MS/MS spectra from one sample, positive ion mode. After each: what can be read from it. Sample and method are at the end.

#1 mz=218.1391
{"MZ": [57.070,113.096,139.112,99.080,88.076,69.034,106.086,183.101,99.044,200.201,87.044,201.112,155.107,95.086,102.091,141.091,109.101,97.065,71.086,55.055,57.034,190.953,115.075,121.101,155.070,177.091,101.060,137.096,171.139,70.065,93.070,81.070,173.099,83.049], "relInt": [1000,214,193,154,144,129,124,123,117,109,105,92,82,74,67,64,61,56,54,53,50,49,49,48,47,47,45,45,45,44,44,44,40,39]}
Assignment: The ion is C10H20NO4+. RT = 146 s.
Annotated peaks: 55.055 C4H7+ | 57.034 C3H5O+ | 57.070 C4H9+ | 69.034 C4H5O+ | 71.086 C5H11+ | 81.070 C6H9+ | 87.044 C4H7O2+ | 93.070 C7H9+ | 95.086 C7H11+ | 97.065 C6H9O+ | 99.044 C5H7O2+ | 99.080 C6H11O+ | 101.060 C5H9O2+ | 109.101 C8H13+ | 113.096 C7H13O+ | 115.075 C6H11O2+ | 121.101 C9H13+ | 137.096 C9H13O+ | 139.112 C9H15O+ | 141.091 C8H13O2+ | 155.070 C8H11O3+ | 155.107 C9H15O2+ | 183.101 C10H15O3+ | 201.112 C10H17O4+

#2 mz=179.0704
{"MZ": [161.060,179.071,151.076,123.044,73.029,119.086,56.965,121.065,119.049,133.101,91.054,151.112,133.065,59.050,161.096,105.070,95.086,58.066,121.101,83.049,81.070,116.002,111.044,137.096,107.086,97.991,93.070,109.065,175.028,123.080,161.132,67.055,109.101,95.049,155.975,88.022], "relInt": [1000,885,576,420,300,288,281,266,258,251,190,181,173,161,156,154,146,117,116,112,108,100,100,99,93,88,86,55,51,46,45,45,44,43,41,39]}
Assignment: The ion is C10H11O3+. RT = 143 s.
Annotated peaks: 59.050 C3H7O+ | 67.055 C5H7+ | 73.029 C3H5O2+ | 81.070 C6H9+ | 83.049 C5H7O+ | 91.054 C7H7+ | 93.070 C7H9+ | 95.049 C6H7O+ | 95.086 C7H11+ | 105.070 C8H9+ | 107.086 C8H11+ | 109.065 C7H9O+ | 111.044 C6H7O2+ | 119.049 C8H7O+ | 121.065 C8H9O+ | 123.044 C7H7O2+ | 123.080 C8H11O+ | 133.065 C9H9O+ | 151.076 C9H11O2+ | 161.060 C10H9O2+ | 179.071 precursor

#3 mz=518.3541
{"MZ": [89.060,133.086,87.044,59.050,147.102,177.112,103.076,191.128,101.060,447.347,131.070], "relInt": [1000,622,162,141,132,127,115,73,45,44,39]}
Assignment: Ion C23H52NO11+, likely [M+NH4]+ of C23H48O11; structure open. Class: Organooxygen compounds. RT = 143 s.
Annotated peaks: 59.050 C3H7O+ | 87.044 C4H7O2+ | 89.060 C4H9O2+ | 101.060 C5H9O2+ | 103.076 C5H11O2+ | 133.086 C6H13O3+ | 147.102 C7H15O3+ | 177.112 C8H17O4+ | 191.128 C9H19O4+

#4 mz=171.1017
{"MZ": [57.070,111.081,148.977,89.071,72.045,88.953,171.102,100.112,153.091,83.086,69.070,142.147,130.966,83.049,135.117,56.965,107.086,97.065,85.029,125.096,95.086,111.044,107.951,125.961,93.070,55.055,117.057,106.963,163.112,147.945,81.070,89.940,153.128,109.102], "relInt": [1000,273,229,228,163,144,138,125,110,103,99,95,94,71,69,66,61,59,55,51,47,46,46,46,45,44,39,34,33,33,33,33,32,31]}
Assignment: The ion is C9H15O3+. RT = 148 s.
Annotated peaks: 55.055 C4H7+ | 57.070 C4H9+ | 69.070 C5H9+ | 83.049 C5H7O+ | 83.086 C6H11+ | 85.029 C4H5O2+ | 93.070 C7H9+ | 95.086 C7H11+ | 97.065 C6H9O+ | 107.086 C8H11+ | 111.044 C6H7O2+ | 111.081 C7H11O+ | 125.096 C8H13O+ | 153.091 C9H13O2+ | 171.102 precursor

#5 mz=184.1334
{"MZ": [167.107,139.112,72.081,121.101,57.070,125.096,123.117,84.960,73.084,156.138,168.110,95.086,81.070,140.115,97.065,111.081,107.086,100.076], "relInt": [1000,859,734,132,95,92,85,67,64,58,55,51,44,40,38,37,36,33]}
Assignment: The ion is C10H18NO2+. RT = 148 s.
Annotated peaks: 57.070 C4H9+ | 72.081 C4H10N+ | 81.070 C6H9+ | 95.086 C7H11+ | 121.101 C9H13+ | 123.117 C9H15+ | 125.096 C8H13O+ | 139.112 C9H15O+ | 156.138 C9H18NO+ | 167.107 C10H15O2+

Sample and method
Source given for the study: environmental samples
Instrument: Q Exactive
Preparation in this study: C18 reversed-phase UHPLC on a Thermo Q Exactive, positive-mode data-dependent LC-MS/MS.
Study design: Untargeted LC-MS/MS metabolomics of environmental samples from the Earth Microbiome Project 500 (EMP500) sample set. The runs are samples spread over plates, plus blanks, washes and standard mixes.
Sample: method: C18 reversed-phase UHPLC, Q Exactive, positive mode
Data set: EMP 500 Metabolomics
Keywords: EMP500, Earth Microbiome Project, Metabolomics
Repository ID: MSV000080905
